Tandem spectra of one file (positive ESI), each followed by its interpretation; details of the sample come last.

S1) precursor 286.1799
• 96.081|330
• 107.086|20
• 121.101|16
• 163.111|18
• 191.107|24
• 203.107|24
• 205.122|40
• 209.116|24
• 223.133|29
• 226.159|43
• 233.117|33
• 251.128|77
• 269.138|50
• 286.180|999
Ion formula probably C18H24NO2+. Estimated probability 0.75. tR 309 s.
Assigned peaks: m/z 96.081 C6H10N+ | m/z 107.086 C8H11+ | m/z 163.111 C11H15O+ | m/z 191.107 C12H15O2+ loss of C6H9N | m/z 203.107 C13H15O2+ loss of C5H9N | m/z 205.122 C13H17O2+ loss of C5H7N | m/z 226.159 C16H20N+ loss of C2H4O2 | m/z 286.180 C18H24NO2+ precursor

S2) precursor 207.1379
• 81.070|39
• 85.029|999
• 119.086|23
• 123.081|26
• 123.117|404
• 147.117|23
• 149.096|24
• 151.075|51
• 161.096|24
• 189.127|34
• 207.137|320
Composition C13H19O2+; not identified further. Estimated probability 1.00. tR 309 s.
Assigned peaks: m/z 85.029 C4H5O2+ | m/z 123.117 C9H15+ loss of C4H4O2 | m/z 151.075 C9H11O2+ loss of C4H8 | m/z 207.137 C13H19O2+ precursor

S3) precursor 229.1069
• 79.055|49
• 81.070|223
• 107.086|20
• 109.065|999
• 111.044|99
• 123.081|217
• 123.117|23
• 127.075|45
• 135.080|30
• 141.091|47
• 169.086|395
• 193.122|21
Likely formula C11H16O5 ([M+H]+, ion C11H17O5+). Estimated probability 0.95. tR 310 s.
Assigned peaks: m/z 79.055 C6H7+ | m/z 81.070 C6H9+ | m/z 109.065 C7H9O+ | m/z 111.044 C6H7O2+ | m/z 127.075 C7H11O2+ | m/z 141.091 C8H13O2+ loss of C3H4O3 | m/z 169.086 C9H13O3+ loss of C2H4O2

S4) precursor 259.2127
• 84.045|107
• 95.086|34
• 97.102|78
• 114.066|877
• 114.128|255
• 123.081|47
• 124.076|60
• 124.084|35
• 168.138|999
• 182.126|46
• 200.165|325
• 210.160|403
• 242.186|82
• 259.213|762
Likely formula C12H26N4O2 ([M+H]+, ion C12H27N4O2+). Class: Carboxylic acids and derivatives. Estimated probability 0.84. tR 310 s.
Assigned peaks: m/z 84.045 C4H6NO+ | m/z 97.102 C7H13+ | m/z 114.066 C4H8N3O+ | m/z 114.128 C7H16N+ | m/z 124.076 C7H10NO+ | m/z 168.138 C10H18NO+ loss of C2H9N3O | m/z 200.165 C11H22NO2+ loss of CH5N3 | m/z 210.160 C11H20N3O+ loss of CH7NO | m/z 242.186 C12H24N3O2+ loss of NH3 | m/z 259.213 C12H27N4O2+ precursor

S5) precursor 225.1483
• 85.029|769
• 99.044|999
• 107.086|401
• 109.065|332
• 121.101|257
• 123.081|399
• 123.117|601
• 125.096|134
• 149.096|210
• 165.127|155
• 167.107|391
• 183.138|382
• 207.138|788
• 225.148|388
Composition C13H21O3+; not identified further. Estimated probability 1.00. tR 313 s.
Assigned peaks: m/z 85.029 C4H5O2+ | m/z 99.044 C5H7O2+ | m/z 107.086 C8H11+ | m/z 109.065 C7H9O+ | m/z 123.117 C9H15+ | m/z 125.096 C8H13O+ | m/z 149.096 C10H13O+ loss of C3H8O2 | m/z 165.127 C11H17O+ loss of C2H4O2 | m/z 167.107 C10H15O2+ loss of C3H6O | m/z 183.138 C11H19O2+ loss of C2H2O | m/z 207.138 C13H19O2+ loss of H2O | m/z 225.148 C13H21O3+ precursor

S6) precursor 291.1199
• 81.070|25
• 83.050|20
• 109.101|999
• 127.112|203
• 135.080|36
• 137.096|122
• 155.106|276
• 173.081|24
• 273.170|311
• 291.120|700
Composition C14H20NaO5+; not identified further. This ion alone may not settle the call. Estimated probability 0.93. tR 317 s.
Assigned peaks: m/z 109.101 C8H13+ | m/z 127.112 C8H15O+ | m/z 137.096 C9H13O+ | m/z 155.106 C9H15O2+ | m/z 291.120 C14H20NaO5+ precursor

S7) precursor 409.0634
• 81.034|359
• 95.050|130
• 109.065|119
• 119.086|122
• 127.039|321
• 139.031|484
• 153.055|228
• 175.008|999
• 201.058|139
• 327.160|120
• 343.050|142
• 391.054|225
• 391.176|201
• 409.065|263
Ion C14H11F2N8O3S+; neutral C14H10F2N8O3S, RDBE 13; structure open. tR 317 s.
Assigned peaks: m/z 109.065 C7H9O+ | m/z 343.050 C13H5F2N8O2+ loss of CH6OS | m/z 391.054 C14H9F2N8O2S+ loss of H2O | m/z 409.065 C14H11F2N8O3S+ precursor

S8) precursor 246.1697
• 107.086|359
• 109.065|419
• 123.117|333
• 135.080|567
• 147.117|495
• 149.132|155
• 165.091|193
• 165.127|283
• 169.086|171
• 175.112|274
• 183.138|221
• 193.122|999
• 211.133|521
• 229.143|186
Likely formula C12H20O4 ([M+NH4]+, ion C12H24NO4+). Estimated probability 0.98. tR 318 s.
Assigned peaks: m/z 107.086 C8H11+ | m/z 109.065 C7H9O+ | m/z 123.117 C9H15+ | m/z 135.080 C9H11O+ | m/z 147.117 C11H15+ loss of CH9NO4 | m/z 149.132 C11H17+ loss of CH7NO4 | m/z 165.091 C10H13O2+ loss of C2H11NO2 | m/z 165.127 C11H17O+ loss of CH7NO3 | m/z 169.086 C9H13O3+ loss of C3H11NO | m/z 175.112 C12H15O+ loss of H9NO3 | m/z 183.138 C11H19O2+ loss of CH5NO2 | m/z 193.122 C12H17O2+ loss of 2 H2O + NH3 | m/z 211.133 C12H19O3+ loss of H2O + NH3 | m/z 229.143 C12H21O4+ loss of NH3
Possible structures for C12H20O4 [M+NH4]+ (probability): 4-hydroxy-3,5-dimethyl-6-[(2S)-4-oxopentan-2-yl]oxan-2-one, CC(=O)CC(C)C1OC(=O)C(C)C(O)C1C 15% | something else 85%

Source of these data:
Source given for the study: environmental samples
Instrument: Q Exactive
Study design: Twenty-five common xenobiotics were spiked at several amounts into coastal seawater and stored at pH 2 or pH 7 for 20 h. Samples were then extracted on PPL resin to test extraction efficiency and possible hydrolytic degradation.
Sample: material: seawater extracted on PPL resin; treatment: xenobiotic mix spike; setting: coastal seawater pier; time: 20 h; storage ph: 7; dose: 10 ng
Data set: Ocean Xenobiotoc PPL Extraction Efficiency Experiment
Keywords: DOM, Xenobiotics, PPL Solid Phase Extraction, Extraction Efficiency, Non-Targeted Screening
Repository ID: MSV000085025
